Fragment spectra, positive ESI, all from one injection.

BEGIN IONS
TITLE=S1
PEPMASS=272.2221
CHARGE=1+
81.0702 12 C6H9+ (loss of C9H21NO3)
95.0857 20 C7H11+ (loss of C8H19NO3)
107.0857 11 C8H11+ (loss of C7H19NO3)
121.1013 18 C9H13+ (loss of C6H17NO3)
177.1639 13 C13H21+ (loss of C2H9NO3)
183.1019 31
184.1052 74
194.1905 21 C13H24N+ (loss of C2H6O3)
237.1851 16 C15H25O2+ (loss of H2O + NH3)
240.1960 100 C14H26NO2+ (loss of CH4O)
END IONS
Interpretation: Ion formula C15H30NO3+; adduct and structure open. Retention 570 s.

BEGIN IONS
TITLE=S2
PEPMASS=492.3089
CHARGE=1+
86.0966 18 C5H12N+
104.1071 84 C5H14NO+
125.0000 7 C2H6O4P+
184.0735 100 C5H15NO4P+
474.2990 9 C24H45NO6P+ (loss of H2O)
END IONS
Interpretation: Fragments are those of a lysophosphatidylcholine. Mass fits LPC 16:2, C24H46NO7P, as [M+H]+. Double-bond position and branching are not determined. Retention 561 s.

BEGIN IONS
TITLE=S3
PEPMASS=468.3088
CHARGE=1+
86.0966 18 C5H12N+
104.1071 88 C5H14NO+
125.0000 7 C2H6O4P+
184.0735 100 C5H15NO4P+
450.2983 9 C22H45NO6P+ (loss of H2O)
468.3091 19 precursor
END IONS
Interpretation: Lipid: LPC 14:0 (C22H46NO7P, [M+H]+). The spectrum gives chain length, not branching or attachment site. Retention 569 s.

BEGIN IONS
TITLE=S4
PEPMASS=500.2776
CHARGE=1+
79.0545 27 C6H7+
81.0701 24 C6H9+
91.0543 32 C7H7+
93.0700 35 C7H9+
95.0856 24 C7H11+
105.0700 24 C8H9+
107.0856 22 C8H11+
119.0857 28 C9H11+
131.0857 32 C10H11+
359.2585 100 C23H35O3+ (loss of C2H8NO4P)
END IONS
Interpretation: [M+H]+ of LPE 20:5, C25H42NO7P (rule-based lipid annotation). Retention 573 s.

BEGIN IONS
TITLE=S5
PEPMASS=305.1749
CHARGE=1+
85.0286 33 C4H5O2+
131.0857 36 C10H11+ (loss of C8H14O4)
145.1014 30 C11H13+ (loss of C7H12O4)
149.0964 29 C10H13O+ (loss of C8H12O3)
171.1170 30 C13H15+ (loss of C5H10O4)
185.1327 25 C14H17+ (loss of C4H8O4)
213.1276 20 C15H17O+ (loss of C3H8O3)
245.1540 30 C16H21O2+ (loss of C2H4O2)
287.1642 24 C18H23O3+ (loss of H2O)
305.1750 100 precursor
END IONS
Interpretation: Ion formula C18H25O4+; adduct and structure open. Retention 560 s.

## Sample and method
Source given for the study: Ocean Environmental Samples
Instrument: Q Exactive
Sample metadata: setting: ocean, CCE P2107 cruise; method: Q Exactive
Title: 220420 CCEP2107JA EnvMetabOrbi
Accession: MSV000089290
